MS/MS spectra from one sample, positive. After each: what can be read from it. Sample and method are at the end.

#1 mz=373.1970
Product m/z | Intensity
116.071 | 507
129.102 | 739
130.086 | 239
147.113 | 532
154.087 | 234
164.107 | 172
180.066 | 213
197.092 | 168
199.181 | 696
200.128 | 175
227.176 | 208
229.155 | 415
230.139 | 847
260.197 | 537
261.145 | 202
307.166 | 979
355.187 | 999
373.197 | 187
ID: Assigned ions: 355.187 C17H27N2O6+, 307.166 C16H23N2O4+. Composition C17H29N2O7+; not identified further. Class: Carboxylic acids and derivatives. Confidence 0.97. Eluted at 82 s.

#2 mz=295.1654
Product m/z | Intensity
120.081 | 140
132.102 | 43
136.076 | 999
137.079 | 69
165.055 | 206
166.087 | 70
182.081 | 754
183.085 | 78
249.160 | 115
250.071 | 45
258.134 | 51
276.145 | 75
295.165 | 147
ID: Assigned ions: 249.160 C14H21N2O2+, 182.081 C9H12NO3+, 165.055 C9H9O3+, 136.076 C8H10NO+. Ion C15H23N2O4+, likely [M+H]+ of C15H22N2O4; structure open. Class: Carboxylic acids and derivatives. Confidence 0.96. Eluted at 82 s.
Chance of each structure for C15H22N2O4 [M+H]+: 8% H-Leu-Tyr-OH, CC(C)CC(N)C(=O)NC(Cc1ccc(O)cc1)C(=O)O; 7% Ile-Tyr, CCC(C)C(N)C(=O)NC(Cc1ccc(O)cc1)C(=O)O; 5% 2-(6-aminohexanoylamino)-3-(4-hydroxyphenyl)propanoic acid, NCCCCCC(=O)NC(Cc1ccc(O)cc1)C(=O)O; 80% none of these

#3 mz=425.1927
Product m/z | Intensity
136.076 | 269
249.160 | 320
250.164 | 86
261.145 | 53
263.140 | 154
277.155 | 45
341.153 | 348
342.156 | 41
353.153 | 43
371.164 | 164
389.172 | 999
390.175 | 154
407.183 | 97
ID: Ion C20H29N2O8+, likely [M+H]+ of C20H28N2O8; structure open. Class: Carboxylic acids and derivatives. Confidence 0.92. Eluted at 83 s.
Chance of each structure for C20H28N2O8 [M+H]+: 7% O=C(O)C(Cc1ccccc1)NC(=O)C1CCCN1CC(=O)C(O)C(O)C(O)CO (in silico); 6% O=C(O)C(Cc1ccccc1)NC(=O)C1CCCN1CC1(O)OC(CO)C(O)C1O (in silico); 87% none of these

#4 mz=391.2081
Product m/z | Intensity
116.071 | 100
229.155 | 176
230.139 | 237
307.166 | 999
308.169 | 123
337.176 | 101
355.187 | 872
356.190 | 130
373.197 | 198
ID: Assigned ions: 355.187 C17H27N2O6+, 307.166 C16H23N2O4+. Ion C17H31N2O8+, likely [M+H]+ of C17H30N2O8; structure open. Class: Carboxylic acids and derivatives. Confidence 0.97. Eluted at 87 s.
Chance of each structure for C17H30N2O8 [M+H]+: 15% CC(C)CC(NCC(=O)C(O)C(O)C(O)CO)C(=O)N1CCCC1C(=O)O (in silico); 85% none of these

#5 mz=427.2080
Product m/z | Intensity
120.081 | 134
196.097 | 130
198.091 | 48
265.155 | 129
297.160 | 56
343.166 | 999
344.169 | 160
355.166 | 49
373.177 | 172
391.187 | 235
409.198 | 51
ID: Ion C20H31N2O8+, likely [M+H]+ of C20H30N2O8; structure open. Confidence 0.95. Eluted at 89 s.

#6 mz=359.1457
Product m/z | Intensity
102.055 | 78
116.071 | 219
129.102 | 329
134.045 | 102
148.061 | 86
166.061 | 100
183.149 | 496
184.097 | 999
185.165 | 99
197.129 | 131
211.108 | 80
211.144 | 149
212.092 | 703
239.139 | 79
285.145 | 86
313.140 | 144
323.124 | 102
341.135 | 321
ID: Fragments: 212.092 C10H14NO4+, 184.097 C9H14NO3+. Ion C15H23N2O8+, likely [M+H]+ of C15H22N2O8; structure open. Class: Carboxylic acids and derivatives. Confidence 0.98. Eluted at 89 s.

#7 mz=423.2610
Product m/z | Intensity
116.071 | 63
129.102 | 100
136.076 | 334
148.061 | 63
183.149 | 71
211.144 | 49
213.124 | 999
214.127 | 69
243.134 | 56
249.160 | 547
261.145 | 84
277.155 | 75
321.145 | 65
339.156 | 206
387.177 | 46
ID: Ion C21H35N4O5+, likely [M+H]+ of C21H34N4O5; structure open. Class: Polypeptides. Confidence 0.97. Eluted at 90 s.
Chance of each structure for C21H34N4O5 [M+H]+: 7% CCC(C)C(NC(=O)C1CCCN1)C(=O)N1CCCC1C(=O)N1CCCC1C(=O)O (in silico); 5% CC(C)CC(NC(=O)C1CCCN1)C(=O)N1CCCC1C(=O)N1CCCC1C(=O)O (in silico); 88% none of these

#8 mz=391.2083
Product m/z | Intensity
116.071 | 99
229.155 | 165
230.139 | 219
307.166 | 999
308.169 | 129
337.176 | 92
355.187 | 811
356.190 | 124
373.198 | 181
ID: Main product ions: 373.198 C17H29N2O7+, 355.187 C17H27N2O6+, 307.166 C16H23N2O4+, 230.139 C11H20NO4+, 229.155 C11H21N2O3+, 116.071 C5H10NO2+. Ion C17H31N2O8+, likely [M+H]+ of C17H30N2O8; structure open. Class: Carboxylic acids and derivatives. Confidence 0.97. Eluted at 92 s.
Chance of each structure for C17H30N2O8 [M+H]+: 15% CC(C)CC(NCC(=O)C(O)C(O)C(O)CO)C(=O)N1CCCC1C(=O)O (in silico); 85% none of these

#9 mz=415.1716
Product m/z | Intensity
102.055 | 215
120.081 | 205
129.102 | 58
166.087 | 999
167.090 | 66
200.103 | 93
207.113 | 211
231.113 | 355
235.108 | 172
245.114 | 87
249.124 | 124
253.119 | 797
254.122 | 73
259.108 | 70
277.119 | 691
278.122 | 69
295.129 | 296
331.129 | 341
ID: Ion C18H27N2O9+, likely [M+H]+ of C18H26N2O9; structure open. Class: Carboxylic acids and derivatives. Confidence 0.98. Eluted at 93 s.

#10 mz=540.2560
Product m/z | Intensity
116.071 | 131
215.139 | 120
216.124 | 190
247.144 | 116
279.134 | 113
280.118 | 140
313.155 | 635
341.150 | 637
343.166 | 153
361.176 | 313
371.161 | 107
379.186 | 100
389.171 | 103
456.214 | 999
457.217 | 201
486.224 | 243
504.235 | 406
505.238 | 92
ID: Ion C25H38N3O10+, likely [M+H]+ of C25H37N3O10; structure open. Class: Carboxylic acids and derivatives. Confidence 0.91. Eluted at 98 s.

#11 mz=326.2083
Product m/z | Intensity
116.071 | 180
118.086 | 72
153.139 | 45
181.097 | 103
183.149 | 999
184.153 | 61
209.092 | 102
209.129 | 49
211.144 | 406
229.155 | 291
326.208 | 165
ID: Assigned ions: 211.144 C11H19N2O2+, 183.149 C10H19N2O+. Ion C16H28N3O4+, likely [M+H]+ of C16H27N3O4; structure open. Confidence 0.96. Eluted at 100 s.
Chance of each structure for C16H27N3O4 [M+H]+: 47% Pro-Ile-Pro, CCC(C)C(NC(=O)C1CCCN1)C(=O)N1CCCC1C(=O)O; 14% Pro-Leu-Pro, CC(C)CC(NC(=O)C1CCCN1)C(=O)N1CCCC1C(=O)O; 39% none of these

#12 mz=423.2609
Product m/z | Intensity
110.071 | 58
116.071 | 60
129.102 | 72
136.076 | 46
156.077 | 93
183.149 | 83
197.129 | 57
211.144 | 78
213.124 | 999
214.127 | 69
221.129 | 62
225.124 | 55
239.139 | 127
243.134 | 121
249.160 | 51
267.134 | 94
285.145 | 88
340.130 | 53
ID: Assigned ions: 239.139 C12H19N2O3+, 213.124 C10H17N2O3+. Ion C21H35N4O5+, likely [M+H]+ of C21H34N4O5; structure open. Class: Polypeptides. Confidence 1.00. Eluted at 101 s.

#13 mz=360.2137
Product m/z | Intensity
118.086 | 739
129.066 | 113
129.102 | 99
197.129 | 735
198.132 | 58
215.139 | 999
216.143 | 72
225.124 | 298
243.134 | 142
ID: Ion C16H30N3O6+, likely [M+H]+ of C16H29N3O6; structure open. Confidence 1.00. Eluted at 102 s.
Chance of each structure for C16H29N3O6 [M+H]+: 20% Glu-Leu-Val, CC(C)CC(NC(=O)C(N)CCC(=O)O)C(=O)NC(C(=O)O)C(C)C; 7% Glu-Ile-Val, CCC(C)C(NC(=O)C(N)CCC(=O)O)C(=O)NC(C(=O)O)C(C)C; 73% none of these

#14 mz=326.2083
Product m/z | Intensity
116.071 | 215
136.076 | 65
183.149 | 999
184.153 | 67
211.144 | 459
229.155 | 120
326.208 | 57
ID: Ion C16H28N3O4+, likely [M+H]+ of C16H27N3O4; structure open. Confidence 0.98. Eluted at 106 s.
Chance of each structure for C16H27N3O4 [M+H]+: 47% Pro-Ile-Pro, CCC(C)C(NC(=O)C1CCCN1)C(=O)N1CCCC1C(=O)O; 14% Pro-Leu-Pro, CC(C)CC(NC(=O)C1CCCN1)C(=O)N1CCCC1C(=O)O; 39% none of these

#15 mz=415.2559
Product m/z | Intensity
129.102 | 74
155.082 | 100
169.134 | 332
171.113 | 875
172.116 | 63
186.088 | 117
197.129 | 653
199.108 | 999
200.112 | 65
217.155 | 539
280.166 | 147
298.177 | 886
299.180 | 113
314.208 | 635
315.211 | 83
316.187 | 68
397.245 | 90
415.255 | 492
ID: Ion C19H35N4O6+, likely [M+H]+ of C19H34N4O6; structure open. Class: Polypeptides. Confidence 0.99. Eluted at 107 s.
Chance of each structure for C19H34N4O6 [M+H]+: 18% CC(C)C(NC(=O)C(NC(=O)C1CCCN1C(=O)C(N)C(C)O)C(C)C)C(=O)O (in silico); 82% none of these

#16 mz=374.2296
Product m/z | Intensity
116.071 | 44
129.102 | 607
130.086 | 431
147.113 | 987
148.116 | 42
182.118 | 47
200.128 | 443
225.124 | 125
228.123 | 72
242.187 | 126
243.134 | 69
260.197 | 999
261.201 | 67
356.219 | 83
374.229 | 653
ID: Ion C17H32N3O6+, likely [M+H]+ of C17H31N3O6; structure open. Confidence 0.97. Eluted at 111 s.

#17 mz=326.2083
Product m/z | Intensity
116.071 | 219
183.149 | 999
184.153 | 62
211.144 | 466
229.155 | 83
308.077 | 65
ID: Ion C16H28N3O4+, likely [M+H]+ of C16H27N3O4; structure open. Confidence 0.98. Eluted at 112 s.
Chance of each structure for C16H27N3O4 [M+H]+: 47% Pro-Ile-Pro, CCC(C)C(NC(=O)C1CCCN1)C(=O)N1CCCC1C(=O)O; 14% Pro-Leu-Pro, CC(C)CC(NC(=O)C1CCCN1)C(=O)N1CCCC1C(=O)O; 39% none of these

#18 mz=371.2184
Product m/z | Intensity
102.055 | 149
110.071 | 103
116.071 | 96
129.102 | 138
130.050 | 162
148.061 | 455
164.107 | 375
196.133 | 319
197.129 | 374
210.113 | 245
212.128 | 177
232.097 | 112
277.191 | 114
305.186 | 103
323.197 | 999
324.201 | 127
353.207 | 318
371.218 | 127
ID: Ion formula probably C18H31N2O6+. Confidence 0.56. Eluted at 113 s.

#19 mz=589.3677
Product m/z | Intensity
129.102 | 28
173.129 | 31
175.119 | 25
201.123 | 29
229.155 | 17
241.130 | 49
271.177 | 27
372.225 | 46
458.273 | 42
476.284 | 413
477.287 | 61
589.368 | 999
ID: Ion C25H49N8O8+, likely [M+H]+ of C25H48N8O8; structure open. Confidence 0.98. Eluted at 114 s.

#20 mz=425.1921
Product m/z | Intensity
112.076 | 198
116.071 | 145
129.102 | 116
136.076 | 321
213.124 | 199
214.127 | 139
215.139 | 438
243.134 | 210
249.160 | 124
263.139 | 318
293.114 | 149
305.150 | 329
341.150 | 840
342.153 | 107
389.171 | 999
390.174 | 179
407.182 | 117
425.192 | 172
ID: Ion C20H29N2O8+, likely [M+H]+ of C20H28N2O8; structure open. Class: Carboxylic acids and derivatives. Confidence 0.95. Eluted at 114 s.

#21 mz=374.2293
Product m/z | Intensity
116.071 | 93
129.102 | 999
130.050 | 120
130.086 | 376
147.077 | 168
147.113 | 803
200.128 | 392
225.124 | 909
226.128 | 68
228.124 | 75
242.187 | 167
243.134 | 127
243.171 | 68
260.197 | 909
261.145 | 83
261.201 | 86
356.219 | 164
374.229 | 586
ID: Ion C17H32N3O6+, likely [M+H]+ of C17H31N3O6; structure open. Confidence 0.99. Eluted at 117 s.

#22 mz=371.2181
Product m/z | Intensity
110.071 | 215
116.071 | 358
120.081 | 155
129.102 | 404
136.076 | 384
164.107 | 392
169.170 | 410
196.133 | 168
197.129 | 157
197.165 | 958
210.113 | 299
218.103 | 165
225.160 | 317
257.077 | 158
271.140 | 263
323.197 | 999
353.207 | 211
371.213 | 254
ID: Peaks explained: 323.197 C17H27N2O4+, 197.165 C11H21N2O+, 169.170 C10H21N2+. Ion formula probably C18H31N2O6+. Confidence 0.52. Eluted at 121 s.

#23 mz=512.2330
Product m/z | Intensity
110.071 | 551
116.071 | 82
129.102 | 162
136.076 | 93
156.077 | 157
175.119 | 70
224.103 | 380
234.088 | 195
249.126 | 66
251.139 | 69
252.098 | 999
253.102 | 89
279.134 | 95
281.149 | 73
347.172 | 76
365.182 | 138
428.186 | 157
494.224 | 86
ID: Fragments: 252.098 C11H14N3O4+, 224.103 C10H14N3O3+, 110.071 C5H8N3+. Ion C22H34N5O9+, likely [M+H]+ of C22H33N5O9; structure open. Confidence 0.94. Eluted at 121 s.

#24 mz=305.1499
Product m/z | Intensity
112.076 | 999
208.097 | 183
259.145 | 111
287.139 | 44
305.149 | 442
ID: Assigned ions: 208.097 C11H14NO3+, 112.076 C6H10NO+. Composition C16H21N2O4+; not identified further. Possibly formed in the source. Confidence 0.98. Eluted at 122 s.

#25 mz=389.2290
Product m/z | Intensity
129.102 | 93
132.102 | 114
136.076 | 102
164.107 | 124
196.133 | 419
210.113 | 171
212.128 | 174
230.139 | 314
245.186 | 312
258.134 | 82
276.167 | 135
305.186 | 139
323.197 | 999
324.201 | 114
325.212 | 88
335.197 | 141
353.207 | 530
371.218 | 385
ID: Peaks explained: 371.218 C18H31N2O6+, 353.207 C18H29N2O5+, 323.197 C17H27N2O4+, 196.133 C11H18NO2+. Ion C18H33N2O7+, likely [M+H]+ of C18H32N2O7; structure open. Confidence 0.91. Eluted at 124 s.

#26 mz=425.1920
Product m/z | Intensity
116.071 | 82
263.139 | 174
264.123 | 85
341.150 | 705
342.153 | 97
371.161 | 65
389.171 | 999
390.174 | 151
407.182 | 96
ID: Ion C20H29N2O8+, likely [M+H]+ of C20H28N2O8; structure open. Class: Carboxylic acids and derivatives. Confidence 0.98. Eluted at 128 s.
Chance of each structure for C20H28N2O8 [M+H]+: 16% O=C(CNC(Cc1ccccc1)C(=O)N1CCCC1C(=O)O)C(O)C(O)C(O)CO (in silico); 3% O=C(O)C1CCCN1C(=O)C(Cc1ccccc1)NCC1(O)OC(CO)C(O)C1O (in silico); 81% none of these

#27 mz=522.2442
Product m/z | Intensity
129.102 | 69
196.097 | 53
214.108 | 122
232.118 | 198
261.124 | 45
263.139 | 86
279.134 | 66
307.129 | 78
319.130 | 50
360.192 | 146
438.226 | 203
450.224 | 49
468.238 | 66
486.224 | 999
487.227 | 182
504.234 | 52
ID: Fragment formulas: 486.224 C25H32N3O7+, 360.192 C19H26N3O4+, 307.129 C15H19N2O5+, 263.139 C14H19N2O3+, 232.118 C10H18NO5+, 214.108 C10H16NO4+. Ion C25H36N3O9+, likely [M+H]+ of C25H35N3O9; structure open. Confidence 0.93. Eluted at 129 s.

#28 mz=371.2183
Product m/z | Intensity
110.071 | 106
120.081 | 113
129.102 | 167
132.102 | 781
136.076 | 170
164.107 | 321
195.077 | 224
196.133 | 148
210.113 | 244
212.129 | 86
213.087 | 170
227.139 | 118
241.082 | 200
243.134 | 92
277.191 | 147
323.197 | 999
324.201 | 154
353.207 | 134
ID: Ion formula probably C18H31N2O6+. Confidence 0.75. Eluted at 133 s.

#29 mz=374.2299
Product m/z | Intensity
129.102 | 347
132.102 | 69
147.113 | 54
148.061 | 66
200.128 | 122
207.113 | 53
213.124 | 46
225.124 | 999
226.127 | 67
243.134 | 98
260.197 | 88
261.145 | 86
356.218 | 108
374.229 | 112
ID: Ion C17H32N3O6+, likely [M+H]+ of C17H31N3O6; structure open. Confidence 0.96. Eluted at 133 s.

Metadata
MS platform: Q Exactive
Extract: methanol-water (1:1)
Method: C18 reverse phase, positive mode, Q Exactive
Run type: medium control
Project: Populus trees 153 microbial isolates
